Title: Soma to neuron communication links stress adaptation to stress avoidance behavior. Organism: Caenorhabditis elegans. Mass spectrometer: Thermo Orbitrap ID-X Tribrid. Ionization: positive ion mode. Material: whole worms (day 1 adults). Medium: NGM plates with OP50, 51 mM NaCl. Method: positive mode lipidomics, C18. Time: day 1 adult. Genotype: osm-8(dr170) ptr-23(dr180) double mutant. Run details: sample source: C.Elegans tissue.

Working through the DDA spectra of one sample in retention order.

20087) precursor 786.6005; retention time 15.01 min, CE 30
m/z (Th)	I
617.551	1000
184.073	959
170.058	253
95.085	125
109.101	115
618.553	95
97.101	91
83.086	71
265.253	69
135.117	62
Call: [M+H]+ of PC 36:2, C44H84NO8P (rule-based lipid annotation).
Assigned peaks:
- m/z 83.086 C6H11+
- m/z 95.085 C7H11+
- m/z 97.101 C7H13+
- m/z 109.101 C8H13+
- m/z 135.117 C10H15+
- m/z 170.058 C4H13NO4P+
- m/z 184.073 C5H15NO4P+
- m/z 265.253 C18H33O+

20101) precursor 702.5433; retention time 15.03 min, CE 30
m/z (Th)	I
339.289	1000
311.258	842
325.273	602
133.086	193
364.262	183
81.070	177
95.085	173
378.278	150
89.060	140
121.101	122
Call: The ion is C39H77NO7P+. (p = 1.00).
Assigned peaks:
- m/z 81.070 C6H9+
- m/z 95.085 C7H11+
- m/z 121.101 C9H13+
- m/z 311.258 C19H35O3+
- m/z 325.273 C20H37O3+
- m/z 339.289 C21H39O3+
- m/z 364.262 C25H34NO+
- m/z 378.278 C26H36NO+

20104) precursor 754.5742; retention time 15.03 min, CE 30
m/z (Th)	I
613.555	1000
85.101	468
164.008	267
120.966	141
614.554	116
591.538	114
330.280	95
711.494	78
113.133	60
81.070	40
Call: Likely formula C43H80NO7P ([M+H]+, ion C43H81NO7P+). Likely class: Glycerophospholipids. (p = 0.95).
Assigned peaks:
- m/z 85.101 C6H13+
- m/z 113.133 C8H17+
- m/z 330.280 C22H36NO+
- m/z 591.538 C41H69NO+•
- m/z 613.555 C41H73O3+ loss of C2H8NO4P

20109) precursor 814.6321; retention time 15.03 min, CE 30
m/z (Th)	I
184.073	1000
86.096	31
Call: Likely formula C46H88NO8P ([M+H]+, ion C46H89NO8P+). (p = 1.00).
Assigned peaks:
- m/z 184.073 C5H15NO4P+

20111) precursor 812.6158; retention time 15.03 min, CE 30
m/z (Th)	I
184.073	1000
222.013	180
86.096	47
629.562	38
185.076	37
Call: [M+H]+ of PC 38:3, C46H86NO8P (rule-based lipid annotation).
Assigned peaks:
- m/z 86.096 C5H12N+
- m/z 184.073 C5H15NO4P+

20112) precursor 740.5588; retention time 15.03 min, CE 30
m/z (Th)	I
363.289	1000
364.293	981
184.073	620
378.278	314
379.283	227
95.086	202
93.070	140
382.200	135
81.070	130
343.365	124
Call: [M+H]+ of PC O-34:4, C42H78NO7P (rule-based lipid annotation).
Assigned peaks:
- m/z 81.070 C6H9+
- m/z 93.070 C7H9+
- m/z 95.086 C7H11+
- m/z 184.073 C5H15NO4P+
- m/z 363.289 C23H39O3+
- m/z 378.278 C26H36NO+
- m/z 379.283 C23H39O4+

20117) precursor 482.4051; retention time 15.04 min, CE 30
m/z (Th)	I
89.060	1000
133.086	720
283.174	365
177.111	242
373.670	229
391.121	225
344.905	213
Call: Likely formula C25H52O7 ([M+NH4]+, ion C25H56NO7+). Likely class: Organooxygen compounds. (p = 0.91).
Candidates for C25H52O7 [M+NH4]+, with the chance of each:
- 0.28 CCCCCCCCCCCCCOCCOCCOCCOCCOCCOCCO
- 0.06 CCCCCCCCCCCC(C)OCCOCCOCCOCCOCCOCCO (in silico)
- 0.66 none of these

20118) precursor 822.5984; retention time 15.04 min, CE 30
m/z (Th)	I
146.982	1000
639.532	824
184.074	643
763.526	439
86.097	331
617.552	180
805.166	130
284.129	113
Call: Tentative composition C45H86NNaO8P+.
Assigned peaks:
- m/z 86.097 C5H12N+
- m/z 146.982 C2H5NaO4P+
- m/z 617.552 C43H71NO+•

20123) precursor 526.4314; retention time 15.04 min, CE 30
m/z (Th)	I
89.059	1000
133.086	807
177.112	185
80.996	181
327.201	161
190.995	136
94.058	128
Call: Likely formula C27H56O8 ([M+NH4]+, ion C27H60NO8+). Likely class: Organooxygen compounds. (p = 0.96).
Assigned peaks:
- m/z 327.201 C14H31O8+ loss of C13H29N
Candidates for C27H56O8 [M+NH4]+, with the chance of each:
- 0.19 CCCCCCCCCCCCCOCCOCCOCCOCCOCCOCCOCCO
- 0.10 CCCCCCCCCCCC(C)OCCOCCOCCOCCOCCOCCOCCO (in silico)
- 0.71 none of these

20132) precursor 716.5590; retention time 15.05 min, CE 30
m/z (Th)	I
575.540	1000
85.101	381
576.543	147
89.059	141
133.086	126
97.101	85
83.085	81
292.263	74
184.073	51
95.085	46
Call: The ion is C40H79NO7P+. Likely class: Glycerophospholipids. (p = 0.97).
Assigned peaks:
- m/z 83.085 C6H11+
- m/z 85.101 C6H13+
- m/z 95.085 C7H11+
- m/z 97.101 C7H13+
- m/z 184.073 C5H15NO4P+
- m/z 292.263 C19H34NO+
- m/z 575.540 C38H71O3+ loss of C2H8NO4P

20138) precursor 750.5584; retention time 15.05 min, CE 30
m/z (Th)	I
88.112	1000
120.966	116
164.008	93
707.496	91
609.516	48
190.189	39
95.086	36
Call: No annotation.

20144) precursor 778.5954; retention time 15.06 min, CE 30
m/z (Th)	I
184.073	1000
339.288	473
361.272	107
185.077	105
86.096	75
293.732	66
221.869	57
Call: Likely formula C42H84NO9P ([M+H]+, ion C42H85NO9P+). Likely class: Glycerophospholipids. (p = 0.93).
Assigned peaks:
- m/z 86.096 C5H12N+
- m/z 184.073 C5H15NO4P+
- m/z 339.288 C21H39O3+
- m/z 361.272 C23H37O3+

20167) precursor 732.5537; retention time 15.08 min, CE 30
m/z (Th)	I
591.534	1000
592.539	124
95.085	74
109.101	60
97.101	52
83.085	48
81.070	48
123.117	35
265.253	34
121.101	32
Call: [M+H]+ of PE 35:1, C40H78NO8P (rule-based lipid annotation).
Assigned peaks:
- m/z 81.070 C6H9+
- m/z 83.085 C6H11+
- m/z 95.085 C7H11+
- m/z 97.101 C7H13+
- m/z 109.101 C8H13+
- m/z 591.534 C38H71O4+ loss of C2H8NO4P

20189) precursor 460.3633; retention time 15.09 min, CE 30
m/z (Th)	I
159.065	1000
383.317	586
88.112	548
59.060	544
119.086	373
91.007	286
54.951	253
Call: The ion is C25H50NO6+. Likely class: Glycerolipids. (p = 0.97).
Assigned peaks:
- m/z 119.086 C9H11+
- m/z 159.065 C7H11O4+

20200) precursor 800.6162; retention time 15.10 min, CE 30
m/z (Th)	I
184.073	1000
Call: Likely formula C45H86NO8P ([M+H]+, ion C45H87NO8P+). Likely class: Glycerophospholipids. (p = 0.98).
Assigned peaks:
- m/z 184.073 C5H15NO4P+

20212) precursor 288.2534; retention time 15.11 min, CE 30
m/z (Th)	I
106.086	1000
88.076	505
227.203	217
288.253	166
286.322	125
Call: [M+H]+ of C16H33NO3: Lauryl diethanolamide, CCCCCCCCCCCC(=O)N(CCO)CCO, or an isomer much like it. (p = 0.99).
Assigned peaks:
- m/z 88.076 C4H10NO+
- m/z 106.086 C4H12NO2+ loss of C12H22O
- m/z 288.253 C16H34NO3+ precursor
Candidates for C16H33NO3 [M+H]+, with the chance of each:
- 0.16 Lauryl diethanolamide, CCCCCCCCCCCC(=O)N(CCO)CCO
- 0.84 none of these

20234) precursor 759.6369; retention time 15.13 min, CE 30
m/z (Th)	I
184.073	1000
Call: Fragments are those of a sphingomyelin. Mass fits SM 38:1;O2, C43H87N2O6P, as [M+H]+.
Assigned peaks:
- m/z 184.073 C5H15NO4P+

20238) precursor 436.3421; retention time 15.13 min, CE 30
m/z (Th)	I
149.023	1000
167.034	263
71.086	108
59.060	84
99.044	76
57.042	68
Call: Likely formula C26H42O4 ([M+NH4]+, ion C26H46NO4+). Likely class: Benzene and substituted derivatives. (p = 0.95).
Assigned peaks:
- m/z 71.086 C5H11+
- m/z 99.044 C5H7O2+
- m/z 149.023 C8H5O3+
- m/z 167.034 C8H7O4+

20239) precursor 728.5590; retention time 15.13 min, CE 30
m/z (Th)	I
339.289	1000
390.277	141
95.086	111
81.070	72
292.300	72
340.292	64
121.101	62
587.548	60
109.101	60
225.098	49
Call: Likely formula C41H78NO7P ([M+H]+, ion C41H79NO7P+). (p = 0.96).
Assigned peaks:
- m/z 81.070 C6H9+
- m/z 95.086 C7H11+
- m/z 109.101 C8H13+
- m/z 121.101 C9H13+
- m/z 292.300 C20H38N+
- m/z 339.289 C21H39O3+
- m/z 390.277 C20H41NO4P+

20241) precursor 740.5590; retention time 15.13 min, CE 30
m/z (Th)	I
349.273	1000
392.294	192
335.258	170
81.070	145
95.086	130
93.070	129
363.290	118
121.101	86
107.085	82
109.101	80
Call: The ion is C42H79NO7P+. Likely class: Glycerophospholipids. (p = 0.99).
Assigned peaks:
- m/z 81.070 C6H9+
- m/z 93.070 C7H9+
- m/z 95.086 C7H11+
- m/z 107.085 C8H11+
- m/z 109.101 C8H13+
- m/z 121.101 C9H13+
- m/z 335.258 C21H35O3+
- m/z 349.273 C22H37O3+
- m/z 392.294 C27H38NO+

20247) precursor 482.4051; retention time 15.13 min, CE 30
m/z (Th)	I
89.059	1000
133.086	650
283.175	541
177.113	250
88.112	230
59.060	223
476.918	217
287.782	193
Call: The ion is C25H56NO7+. Likely class: Organooxygen compounds. (p = 0.98).
Assigned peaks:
- m/z 283.175 C12H27O7+ loss of C13H29N

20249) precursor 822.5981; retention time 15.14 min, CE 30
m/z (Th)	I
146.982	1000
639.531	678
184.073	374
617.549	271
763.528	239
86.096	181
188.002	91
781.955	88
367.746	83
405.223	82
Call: Tentative composition C45H86NNaO8P+.
Assigned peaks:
- m/z 86.096 C5H12N+
- m/z 146.982 C2H5NaO4P+
- m/z 617.549 C40H73O4+

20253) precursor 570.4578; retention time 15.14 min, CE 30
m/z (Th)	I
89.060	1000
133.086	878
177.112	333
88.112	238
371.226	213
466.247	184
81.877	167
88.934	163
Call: The ion is C29H64NO9+. Likely class: Organooxygen compounds. (p = 0.97).
Assigned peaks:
- m/z 89.060 C4H9O2+
- m/z 133.086 C6H13O3+
- m/z 177.112 C8H17O4+
- m/z 371.226 C16H35O9+ loss of C13H29N

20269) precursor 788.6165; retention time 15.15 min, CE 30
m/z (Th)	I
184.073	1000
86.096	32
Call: Likely formula C44H86NO8P ([M+H]+, ion C44H87NO8P+). Likely class: Glycerophospholipids. (p = 0.99).
Assigned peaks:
- m/z 184.073 C5H15NO4P+

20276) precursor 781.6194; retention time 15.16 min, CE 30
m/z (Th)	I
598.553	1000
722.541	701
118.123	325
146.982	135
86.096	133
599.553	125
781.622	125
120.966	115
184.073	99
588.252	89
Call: Likely formula C43H87N2O6P ([M+Na]+, ion C43H87N2NaO6P+). Likely class: Sphingolipids. (p = 0.93).
Assigned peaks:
- m/z 86.096 C5H12N+
- m/z 118.123 C6H16NO+
- m/z 146.982 C2H5NaO4P+
- m/z 781.622 C43H87N2NaO6P+ precursor

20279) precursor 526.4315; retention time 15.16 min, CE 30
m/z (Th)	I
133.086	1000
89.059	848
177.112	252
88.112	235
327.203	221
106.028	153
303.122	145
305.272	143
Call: The ion is C27H60NO8+. Likely class: Organooxygen compounds. (p = 0.99)

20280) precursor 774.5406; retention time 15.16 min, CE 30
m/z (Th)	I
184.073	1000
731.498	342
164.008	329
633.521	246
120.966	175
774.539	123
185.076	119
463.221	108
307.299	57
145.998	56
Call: The ion is C43H78NNaO7P+. Another ion of the same compound would help confirm this. (p = 0.90).
Assigned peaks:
- m/z 145.998 C2H6NNaO3P+
- m/z 164.008 C2H8NNaO4P+
- m/z 307.299 C21H39O+
- m/z 463.221 C23H37NaO6P+
- m/z 731.498 C41H73NaO7P+ loss of C2H5N
- m/z 774.539 C43H78NNaO7P+ precursor

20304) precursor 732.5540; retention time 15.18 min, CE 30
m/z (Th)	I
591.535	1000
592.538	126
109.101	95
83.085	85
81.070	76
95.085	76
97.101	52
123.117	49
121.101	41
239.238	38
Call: Level 3: PE 35:1 | C40H78NO8P | [M+H]+.
Assigned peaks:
- m/z 81.070 C6H9+
- m/z 83.085 C6H11+
- m/z 95.085 C7H11+
- m/z 97.101 C7H13+
- m/z 109.101 C8H13+
- m/z 121.101 C9H13+
- m/z 123.117 C9H15+
- m/z 591.535 C38H71O4+ loss of C2H8NO4P

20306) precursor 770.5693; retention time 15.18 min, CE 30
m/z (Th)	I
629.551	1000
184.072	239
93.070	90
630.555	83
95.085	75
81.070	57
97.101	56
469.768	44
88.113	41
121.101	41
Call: The ion is C43H81NO8P+. Likely class: Glycerophospholipids. (p = 1.00).
Assigned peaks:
- m/z 81.070 C6H9+
- m/z 88.113 C5H14N+
- m/z 93.070 C7H9+
- m/z 95.085 C7H11+
- m/z 97.101 C7H13+
- m/z 121.101 C9H13+
- m/z 184.072 C5H15NO4P+

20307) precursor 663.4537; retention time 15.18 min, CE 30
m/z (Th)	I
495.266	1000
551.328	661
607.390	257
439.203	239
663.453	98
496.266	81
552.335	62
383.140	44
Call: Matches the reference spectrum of Tris(2,4-di-tert-butylphenyl)phosphate. Formula C42H63O4P, ion [M+H]+, structure CC(C)(C)c1ccc(OP(=O)(Oc2ccc(C(C)(C)C)cc2C(C)(C)C)Oc2ccc(C(C)(C)C)cc2C(C)(C)C)c(C(C)(C)C)c1. (Organic acids and derivatives / Organic phosphoric acids and derivatives).
Assigned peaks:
- m/z 383.140 C22H24O4P+
- m/z 439.203 C26H32O4P+
- m/z 495.266 C30H40O4P+ loss of C12H24
- m/z 551.328 C34H48O4P+ loss of C8H16
- m/z 607.390 C38H56O4P+ loss of C4H8
- m/z 663.453 C42H64O4P+ precursor

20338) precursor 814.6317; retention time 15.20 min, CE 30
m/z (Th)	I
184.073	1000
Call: Likely formula C46H88NO8P ([M+H]+, ion C46H89NO8P+). Likely class: Glycerophospholipids. (p = 1.00).
Assigned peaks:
- m/z 184.073 C5H15NO4P+

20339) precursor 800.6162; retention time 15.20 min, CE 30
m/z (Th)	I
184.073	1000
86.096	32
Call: Likely formula C45H86NO8P ([M+H]+, ion C45H87NO8P+). Likely class: Glycerophospholipids. (p = 0.98).
Assigned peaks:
- m/z 184.073 C5H15NO4P+

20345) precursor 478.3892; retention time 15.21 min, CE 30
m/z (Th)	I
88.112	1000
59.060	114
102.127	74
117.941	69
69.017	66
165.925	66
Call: The ion is C29H52NO4+. (p = 0.97).
Assigned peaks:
- m/z 88.112 C5H14N+
- m/z 102.127 C6H16N+

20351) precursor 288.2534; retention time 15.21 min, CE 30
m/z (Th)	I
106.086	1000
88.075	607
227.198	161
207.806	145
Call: [M+H]+ of C16H33NO3: Lauryl diethanolamide, CCCCCCCCCCCC(=O)N(CCO)CCO, or an isomer much like it. Likely class: Fatty Acyls. (p = 0.99).
Assigned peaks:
- m/z 88.075 C4H10NO+
- m/z 106.086 C4H12NO2+ loss of C12H22O
Candidates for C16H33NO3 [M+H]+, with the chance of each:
- 0.16 Lauryl diethanolamide, CCCCCCCCCCCC(=O)N(CCO)CCO
- 0.84 none of these

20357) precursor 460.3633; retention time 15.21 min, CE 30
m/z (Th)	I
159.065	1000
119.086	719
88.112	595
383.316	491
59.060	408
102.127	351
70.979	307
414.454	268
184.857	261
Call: The ion is C25H50NO6+. Likely class: Glycerolipids. (p = 0.97).
Assigned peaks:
- m/z 119.086 C9H11+
- m/z 159.065 C7H11O4+
- m/z 383.316 C23H43O4+ loss of C2H7NO2

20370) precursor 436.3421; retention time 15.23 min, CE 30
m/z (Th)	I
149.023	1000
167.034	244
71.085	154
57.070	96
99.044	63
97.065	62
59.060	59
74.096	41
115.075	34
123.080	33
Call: Likely formula C26H42O4 ([M+NH4]+, ion C26H46NO4+). Likely class: Benzene and substituted derivatives. (p = 0.97).
Assigned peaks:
- m/z 57.070 C4H9+
- m/z 71.085 C5H11+
- m/z 97.065 C6H9O+
- m/z 99.044 C5H7O2+
- m/z 149.023 C8H5O3+
- m/z 167.034 C8H7O4+

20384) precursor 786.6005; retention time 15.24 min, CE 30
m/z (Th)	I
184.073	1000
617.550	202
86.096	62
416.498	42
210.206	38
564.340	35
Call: Lipid: PC 36:2 (C44H84NO8P, [M+H]+).
Assigned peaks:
- m/z 86.096 C5H12N+
- m/z 184.073 C5H15NO4P+
- m/z 617.550 C40H73O4+ loss of C4H12NO4P

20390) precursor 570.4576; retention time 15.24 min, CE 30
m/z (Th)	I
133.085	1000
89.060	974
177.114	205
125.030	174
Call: The ion is C29H64NO9+. Likely class: Organooxygen compounds. (p = 0.97).
Assigned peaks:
- m/z 89.060 C4H9O2+
- m/z 133.085 C6H13O3+
- m/z 177.114 C11H15NO+•
